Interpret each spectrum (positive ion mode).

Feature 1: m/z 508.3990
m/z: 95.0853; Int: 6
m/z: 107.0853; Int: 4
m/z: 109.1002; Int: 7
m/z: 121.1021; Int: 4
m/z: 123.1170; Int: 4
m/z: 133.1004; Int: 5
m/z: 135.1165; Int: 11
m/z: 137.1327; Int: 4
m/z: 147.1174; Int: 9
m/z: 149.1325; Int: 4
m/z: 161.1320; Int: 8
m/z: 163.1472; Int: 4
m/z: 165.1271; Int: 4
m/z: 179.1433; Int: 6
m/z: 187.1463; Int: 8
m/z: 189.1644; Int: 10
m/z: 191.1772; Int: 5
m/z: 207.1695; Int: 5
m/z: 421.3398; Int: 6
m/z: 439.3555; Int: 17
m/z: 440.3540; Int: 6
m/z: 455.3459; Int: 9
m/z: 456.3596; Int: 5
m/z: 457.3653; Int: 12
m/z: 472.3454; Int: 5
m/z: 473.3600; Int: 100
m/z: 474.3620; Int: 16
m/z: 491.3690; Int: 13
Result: C30H54NO5+; most likely C30H50O5 as [M+NH4]+. No structure assigned. Confidence 0.96. It comes off at 8.5 min.
Assigned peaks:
  m/z 491.3690 C30H51O5+
  m/z 473.3600 C30H49O4+
  m/z 455.3459 C30H47O3+
  m/z 440.3540 C29H46NO2+
  m/z 187.1463 C14H19+
  m/z 179.1433 C12H19O+
  m/z 165.1271 C11H17O+
  m/z 147.1174 C11H15+
  m/z 137.1327 C10H17+
  m/z 133.1004 C10H13+
  m/z 109.1002 C8H13+
  m/z 107.0853 C8H11+
  m/z 95.0853 C7H11+

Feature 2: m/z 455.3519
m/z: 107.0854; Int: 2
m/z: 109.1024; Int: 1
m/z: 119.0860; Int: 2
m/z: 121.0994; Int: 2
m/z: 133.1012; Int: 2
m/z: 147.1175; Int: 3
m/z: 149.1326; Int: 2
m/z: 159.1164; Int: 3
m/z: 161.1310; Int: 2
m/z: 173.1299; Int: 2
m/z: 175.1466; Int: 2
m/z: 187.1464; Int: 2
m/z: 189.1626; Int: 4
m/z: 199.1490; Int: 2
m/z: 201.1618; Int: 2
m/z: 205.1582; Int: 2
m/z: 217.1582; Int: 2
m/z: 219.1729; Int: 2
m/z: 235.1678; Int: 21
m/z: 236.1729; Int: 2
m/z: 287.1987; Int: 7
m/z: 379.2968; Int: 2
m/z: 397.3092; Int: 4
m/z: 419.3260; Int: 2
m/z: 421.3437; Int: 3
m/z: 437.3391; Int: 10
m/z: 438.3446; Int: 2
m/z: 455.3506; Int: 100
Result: Ion formula C30H47O3+; adduct and structure open. Confidence 1.00. It comes off at 8.4 min.
Assigned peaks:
  m/z 455.3506 C30H47O3+ precursor
  m/z 437.3391 C30H45O2+
  m/z 419.3260 C30H43O+
  m/z 397.3092 C27H41O2+
  m/z 379.2968 C27H39O+
  m/z 287.1987 C19H27O2+
  m/z 235.1678 C15H23O2+
  m/z 219.1729 C15H23O+
  m/z 217.1582 C15H21O+
  m/z 205.1582 C14H21O+
  m/z 201.1618 C15H21+
  m/z 199.1490 C15H19+
  m/z 187.1464 C14H19+
  m/z 175.1466 C13H19+
  m/z 159.1164 C12H15+
  m/z 147.1175 C11H15+
  m/z 133.1012 C10H13+
  m/z 119.0860 C9H11+
  m/z 109.1024 C8H13+
  m/z 107.0854 C8H11+

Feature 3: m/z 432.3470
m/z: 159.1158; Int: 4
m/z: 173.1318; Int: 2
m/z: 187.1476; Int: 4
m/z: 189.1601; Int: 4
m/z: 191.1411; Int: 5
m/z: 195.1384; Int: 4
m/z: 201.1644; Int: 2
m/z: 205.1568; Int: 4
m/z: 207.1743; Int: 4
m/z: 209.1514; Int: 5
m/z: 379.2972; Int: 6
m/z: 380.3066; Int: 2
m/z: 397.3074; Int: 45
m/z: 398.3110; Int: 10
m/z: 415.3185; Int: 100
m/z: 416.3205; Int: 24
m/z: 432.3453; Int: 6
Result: C27H46NO3+; most likely C27H42O3 as [M+NH4]+. No structure assigned. Class: Steroids and steroid derivatives. Confidence 0.95. It comes off at 8.4 min.
Assigned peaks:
  m/z 432.3453 C27H46NO3+ precursor
  m/z 415.3185 C27H43O3+
  m/z 397.3074 C27H41O2+
  m/z 379.2972 C27H39O+
  m/z 209.1514 C13H21O2+
  m/z 207.1743 C14H23O+
  m/z 195.1384 C12H19O2+
  m/z 191.1411 C13H19O+
  m/z 187.1476 C14H19+
  m/z 159.1158 C12H15+

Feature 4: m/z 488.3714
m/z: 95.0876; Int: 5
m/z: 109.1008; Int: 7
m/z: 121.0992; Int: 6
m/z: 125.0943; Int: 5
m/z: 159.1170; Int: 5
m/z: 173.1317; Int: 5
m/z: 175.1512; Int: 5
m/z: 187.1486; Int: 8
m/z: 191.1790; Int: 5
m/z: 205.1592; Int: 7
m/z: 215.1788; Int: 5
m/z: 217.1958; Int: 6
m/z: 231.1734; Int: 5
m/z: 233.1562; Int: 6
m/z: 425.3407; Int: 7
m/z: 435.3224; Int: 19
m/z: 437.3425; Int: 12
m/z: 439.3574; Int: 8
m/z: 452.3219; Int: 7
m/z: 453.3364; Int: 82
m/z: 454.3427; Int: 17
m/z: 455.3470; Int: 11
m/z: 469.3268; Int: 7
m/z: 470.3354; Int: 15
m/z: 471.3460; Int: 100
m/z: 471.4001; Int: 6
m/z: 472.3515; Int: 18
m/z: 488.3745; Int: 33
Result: C30H50NO4+; most likely C30H46O4 as [M+NH4]+. No structure assigned. Confidence 0.96. It comes off at 8.4 min.
Assigned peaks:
  m/z 488.3745 C30H50NO4+ precursor
  m/z 471.3460 C30H47O4+
  m/z 453.3364 C30H45O3+
  m/z 435.3224 C30H43O2+
  m/z 425.3407 C29H45O2+
  m/z 231.1734 C16H23O+
  m/z 217.1958 C16H25+
  m/z 215.1788 C16H23+
  m/z 205.1592 C14H21O+
  m/z 187.1486 C14H19+
  m/z 173.1317 C13H17+
  m/z 159.1170 C12H15+
  m/z 125.0943 C8H13O+
  m/z 109.1008 C8H13+

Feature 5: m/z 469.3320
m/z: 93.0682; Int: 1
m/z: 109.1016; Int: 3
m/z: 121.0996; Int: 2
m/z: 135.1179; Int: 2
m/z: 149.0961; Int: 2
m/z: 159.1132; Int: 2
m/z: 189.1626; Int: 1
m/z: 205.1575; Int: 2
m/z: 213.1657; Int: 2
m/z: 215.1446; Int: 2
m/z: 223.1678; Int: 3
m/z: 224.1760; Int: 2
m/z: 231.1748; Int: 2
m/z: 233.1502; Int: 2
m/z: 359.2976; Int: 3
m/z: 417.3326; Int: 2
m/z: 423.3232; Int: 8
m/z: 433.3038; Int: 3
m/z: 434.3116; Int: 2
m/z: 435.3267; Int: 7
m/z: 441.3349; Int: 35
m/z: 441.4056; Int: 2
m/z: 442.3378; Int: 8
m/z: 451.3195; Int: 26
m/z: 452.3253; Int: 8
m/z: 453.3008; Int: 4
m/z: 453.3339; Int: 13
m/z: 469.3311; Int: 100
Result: Ion formula C30H45O4+; adduct and structure open. Confidence 1.00. It comes off at 8.6 min.
Assigned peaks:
  m/z 469.3311 C30H45O4+ precursor
  m/z 453.3008 C29H41O4+
  m/z 451.3195 C30H43O3+
  m/z 441.3349 C29H45O3+
  m/z 423.3232 C29H43O2+
  m/z 359.2976 C24H39O2+
  m/z 231.1748 C16H23O+
  m/z 223.1678 C14H23O2+
  m/z 215.1446 C15H19O+
  m/z 213.1657 C16H21+
  m/z 205.1575 C14H21O+
  m/z 149.0961 C10H13O+
  m/z 109.1016 C8H13+
  m/z 93.0682 C7H9+

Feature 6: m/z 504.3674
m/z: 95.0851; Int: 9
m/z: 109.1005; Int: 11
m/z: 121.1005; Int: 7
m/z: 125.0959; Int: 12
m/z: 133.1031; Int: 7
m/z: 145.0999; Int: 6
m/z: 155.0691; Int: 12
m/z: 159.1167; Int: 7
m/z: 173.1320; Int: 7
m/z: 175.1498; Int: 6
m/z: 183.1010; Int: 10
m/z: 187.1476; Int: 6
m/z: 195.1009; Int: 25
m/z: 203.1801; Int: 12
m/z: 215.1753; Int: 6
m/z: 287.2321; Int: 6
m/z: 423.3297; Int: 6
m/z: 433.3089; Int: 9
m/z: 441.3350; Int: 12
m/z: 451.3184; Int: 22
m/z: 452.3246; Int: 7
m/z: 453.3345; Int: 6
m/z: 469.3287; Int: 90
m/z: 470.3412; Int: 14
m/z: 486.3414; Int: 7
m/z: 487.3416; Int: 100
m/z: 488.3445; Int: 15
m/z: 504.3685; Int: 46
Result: C30H50NO5+; most likely C30H46O5 as [M+NH4]+. No structure assigned. Confidence 0.92. It comes off at 8.7 min.
Assigned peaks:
  m/z 504.3685 C30H50NO5+ precursor
  m/z 487.3416 C30H47O5+
  m/z 469.3287 C30H45O4+
  m/z 451.3184 C30H43O3+
  m/z 441.3350 C29H45O3+
  m/z 433.3089 C30H41O2+
  m/z 423.3297 C29H43O2+
  m/z 195.1009 C11H15O3+
  m/z 187.1476 C14H19+
  m/z 183.1010 C10H15O3+
  m/z 175.1498 C13H19+
  m/z 173.1320 C13H17+
  m/z 159.1167 C12H15+
  m/z 155.0691 C8H11O3+
  m/z 145.0999 C11H13+
  m/z 125.0959 C8H13O+
  m/z 109.1005 C8H13+
  m/z 95.0851 C7H11+

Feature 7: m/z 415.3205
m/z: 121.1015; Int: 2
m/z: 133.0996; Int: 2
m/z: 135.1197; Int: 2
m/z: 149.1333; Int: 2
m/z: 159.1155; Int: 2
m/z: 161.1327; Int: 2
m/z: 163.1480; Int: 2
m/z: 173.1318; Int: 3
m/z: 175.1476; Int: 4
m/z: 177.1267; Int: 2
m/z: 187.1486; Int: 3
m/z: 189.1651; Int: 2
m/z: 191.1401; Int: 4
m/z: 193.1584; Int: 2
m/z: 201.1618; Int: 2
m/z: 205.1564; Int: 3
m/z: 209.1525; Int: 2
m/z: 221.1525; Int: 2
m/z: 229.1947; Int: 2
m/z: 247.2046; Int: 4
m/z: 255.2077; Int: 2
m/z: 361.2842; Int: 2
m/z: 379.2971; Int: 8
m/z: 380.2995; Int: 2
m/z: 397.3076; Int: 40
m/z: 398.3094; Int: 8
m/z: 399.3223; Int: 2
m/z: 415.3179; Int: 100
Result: Ion formula C27H43O3+; adduct and structure open. Confidence 1.00. It comes off at 8.5 min.
Assigned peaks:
  m/z 415.3179 C27H43O3+ precursor
  m/z 397.3076 C27H41O2+
  m/z 379.2971 C27H39O+
  m/z 361.2842 C27H37+
  m/z 247.2046 C17H27O+
  m/z 229.1947 C17H25+
  m/z 221.1525 C14H21O2+
  m/z 209.1525 C13H21O2+
  m/z 205.1564 C14H21O+
  m/z 201.1618 C15H21+
  m/z 193.1584 C13H21O+
  m/z 187.1486 C14H19+
  m/z 177.1267 C12H17O+
  m/z 175.1476 C13H19+
  m/z 173.1318 C13H17+
  m/z 159.1155 C12H15+
  m/z 133.0996 C10H13+

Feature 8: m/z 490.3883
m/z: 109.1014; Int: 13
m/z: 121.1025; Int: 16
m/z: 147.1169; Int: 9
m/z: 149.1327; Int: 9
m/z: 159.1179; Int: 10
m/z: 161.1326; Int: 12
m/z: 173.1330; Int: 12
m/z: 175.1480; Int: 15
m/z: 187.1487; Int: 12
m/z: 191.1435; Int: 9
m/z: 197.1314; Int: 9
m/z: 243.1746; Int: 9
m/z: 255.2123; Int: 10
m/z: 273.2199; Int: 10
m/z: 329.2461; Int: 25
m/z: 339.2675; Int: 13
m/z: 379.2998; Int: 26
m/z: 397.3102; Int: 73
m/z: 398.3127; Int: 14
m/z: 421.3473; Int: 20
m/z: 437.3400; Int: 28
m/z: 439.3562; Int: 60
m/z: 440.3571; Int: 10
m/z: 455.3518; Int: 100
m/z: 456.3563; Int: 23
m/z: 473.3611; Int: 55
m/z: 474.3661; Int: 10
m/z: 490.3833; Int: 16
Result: Tentative composition C30H52NO4+. Confidence 0.75. It comes off at 8.6 min.
Assigned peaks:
  m/z 490.3833 C30H52NO4+ precursor
  m/z 473.3611 C30H49O4+
  m/z 455.3518 C30H47O3+
  m/z 437.3400 C30H45O2+
  m/z 397.3102 C27H41O2+
  m/z 379.2998 C27H39O+
  m/z 329.2461 C22H33O2+
  m/z 273.2199 C19H29O+
  m/z 255.2123 C19H27+
  m/z 243.1746 C17H23O+
  m/z 197.1314 C15H17+
  m/z 191.1435 C13H19O+
  m/z 187.1487 C14H19+
  m/z 175.1480 C13H19+
  m/z 173.1330 C13H17+
  m/z 159.1179 C12H15+
  m/z 147.1169 C11H15+
  m/z 109.1014 C8H13+

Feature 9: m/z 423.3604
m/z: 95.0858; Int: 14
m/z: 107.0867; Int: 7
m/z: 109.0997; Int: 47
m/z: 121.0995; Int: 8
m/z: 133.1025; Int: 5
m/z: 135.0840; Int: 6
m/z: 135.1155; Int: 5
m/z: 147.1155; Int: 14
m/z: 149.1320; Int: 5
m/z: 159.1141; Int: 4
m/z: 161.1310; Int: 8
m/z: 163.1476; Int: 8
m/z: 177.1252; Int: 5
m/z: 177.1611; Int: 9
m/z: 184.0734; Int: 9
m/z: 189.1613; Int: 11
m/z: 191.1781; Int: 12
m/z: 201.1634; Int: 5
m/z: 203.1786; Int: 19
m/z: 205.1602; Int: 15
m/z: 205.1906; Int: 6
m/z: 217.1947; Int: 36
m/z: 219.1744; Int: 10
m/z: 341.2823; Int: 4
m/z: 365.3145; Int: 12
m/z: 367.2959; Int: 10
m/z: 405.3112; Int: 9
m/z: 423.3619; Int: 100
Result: Ion formula C30H47O+; adduct and structure open. Class: Prenol lipids. Confidence 0.99. It comes off at 8.5 min.
Assigned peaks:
  m/z 423.3619 C30H47O+ precursor
  m/z 367.2959 C26H39O+
  m/z 341.2823 C24H37O+
  m/z 219.1744 C15H23O+
  m/z 217.1947 C16H25+
  m/z 205.1602 C14H21O+
  m/z 201.1634 C15H21+
  m/z 177.1252 C12H17O+
  m/z 147.1155 C11H15+
  m/z 133.1025 C10H13+
  m/z 109.0997 C8H13+
  m/z 107.0867 C8H11+
  m/z 95.0858 C7H11+

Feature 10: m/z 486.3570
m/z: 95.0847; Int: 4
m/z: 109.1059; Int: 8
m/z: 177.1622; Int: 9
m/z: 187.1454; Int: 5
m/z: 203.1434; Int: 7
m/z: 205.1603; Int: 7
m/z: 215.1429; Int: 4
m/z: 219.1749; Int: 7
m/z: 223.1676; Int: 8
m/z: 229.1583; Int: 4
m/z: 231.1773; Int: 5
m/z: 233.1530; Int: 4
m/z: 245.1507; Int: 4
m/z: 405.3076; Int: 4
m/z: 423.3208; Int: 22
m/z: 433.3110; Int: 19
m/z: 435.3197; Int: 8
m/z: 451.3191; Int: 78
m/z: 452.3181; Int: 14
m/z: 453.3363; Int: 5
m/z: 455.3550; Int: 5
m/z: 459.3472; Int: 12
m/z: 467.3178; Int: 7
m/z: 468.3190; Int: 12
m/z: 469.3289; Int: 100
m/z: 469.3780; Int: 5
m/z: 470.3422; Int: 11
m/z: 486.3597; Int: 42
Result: C30H48NO4+; most likely C30H44O4 as [M+NH4]+. No structure assigned. Class: Prenol lipids. Confidence 0.92. It comes off at 8.6 min.
Assigned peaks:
  m/z 486.3597 C30H48NO4+ precursor
  m/z 469.3289 C30H45O4+
  m/z 459.3472 C29H47O4+
  m/z 452.3181 C29H42NO3+
  m/z 451.3191 C30H43O3+
  m/z 433.3110 C30H41O2+
  m/z 423.3208 C29H43O2+
  m/z 233.1530 C15H21O2+
  m/z 229.1583 C16H21O+
  m/z 223.1676 C14H23O2+
  m/z 219.1749 C15H23O+
  m/z 205.1603 C14H21O+
  m/z 203.1434 C14H19O+
  m/z 95.0847 C7H11+

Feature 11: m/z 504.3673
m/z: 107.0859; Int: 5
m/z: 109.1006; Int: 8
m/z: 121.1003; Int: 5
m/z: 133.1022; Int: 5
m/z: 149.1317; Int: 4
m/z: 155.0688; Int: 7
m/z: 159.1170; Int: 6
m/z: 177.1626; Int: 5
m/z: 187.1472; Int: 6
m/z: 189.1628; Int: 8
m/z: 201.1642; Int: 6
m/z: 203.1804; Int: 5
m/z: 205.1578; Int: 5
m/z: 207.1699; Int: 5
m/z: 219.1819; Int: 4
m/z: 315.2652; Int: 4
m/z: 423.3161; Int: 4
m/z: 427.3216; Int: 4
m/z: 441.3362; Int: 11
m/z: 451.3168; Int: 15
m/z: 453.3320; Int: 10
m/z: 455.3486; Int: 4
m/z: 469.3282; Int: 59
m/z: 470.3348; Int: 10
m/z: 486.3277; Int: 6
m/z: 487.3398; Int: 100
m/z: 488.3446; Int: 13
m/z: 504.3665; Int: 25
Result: C30H50NO5+; most likely C30H46O5 as [M+NH4]+. No structure assigned. Confidence 0.95. It comes off at 8.4 min.
Assigned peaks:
  m/z 504.3665 C30H50NO5+ precursor
  m/z 487.3398 C30H47O5+
  m/z 469.3282 C30H45O4+
  m/z 451.3168 C30H43O3+
  m/z 441.3362 C29H45O3+
  m/z 315.2652 C22H35O+
  m/z 205.1578 C14H21O+
  m/z 201.1642 C15H21+
  m/z 187.1472 C14H19+
  m/z 159.1170 C12H15+
  m/z 155.0688 C8H11O3+
  m/z 133.1022 C10H13+
  m/z 109.1006 C8H13+
  m/z 107.0859 C8H11+

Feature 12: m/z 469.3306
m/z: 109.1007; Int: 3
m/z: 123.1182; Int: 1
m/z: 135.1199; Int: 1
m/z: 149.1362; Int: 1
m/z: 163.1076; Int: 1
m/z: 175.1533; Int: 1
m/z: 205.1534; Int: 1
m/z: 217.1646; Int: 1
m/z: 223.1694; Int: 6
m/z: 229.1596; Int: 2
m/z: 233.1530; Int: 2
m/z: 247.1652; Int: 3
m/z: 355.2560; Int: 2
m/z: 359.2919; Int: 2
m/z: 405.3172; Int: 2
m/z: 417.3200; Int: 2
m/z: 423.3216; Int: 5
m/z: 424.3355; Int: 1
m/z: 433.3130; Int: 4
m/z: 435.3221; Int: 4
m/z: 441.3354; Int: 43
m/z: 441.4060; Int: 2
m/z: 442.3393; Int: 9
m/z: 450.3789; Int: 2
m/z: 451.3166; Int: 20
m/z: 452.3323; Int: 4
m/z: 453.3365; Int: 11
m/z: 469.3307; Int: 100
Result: Ion formula C30H45O4+; adduct and structure open. Confidence 1.00. It comes off at 8.6 min.
Assigned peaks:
  m/z 469.3307 C30H45O4+ precursor
  m/z 451.3166 C30H43O3+
  m/z 441.3354 C29H45O3+
  m/z 433.3130 C30H41O2+
  m/z 423.3216 C29H43O2+
  m/z 405.3172 C29H41O+
  m/z 359.2919 C24H39O2+
  m/z 233.1530 C15H21O2+
  m/z 229.1596 C16H21O+
  m/z 223.1694 C14H23O2+
  m/z 109.1007 C8H13+

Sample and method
Sample origin: Euphorbia fiherenensis
MS platform: Maxis II q-TOF
Preparation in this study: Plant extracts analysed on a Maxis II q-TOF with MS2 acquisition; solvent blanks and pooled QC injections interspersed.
Dataset: Various plant parts
Repository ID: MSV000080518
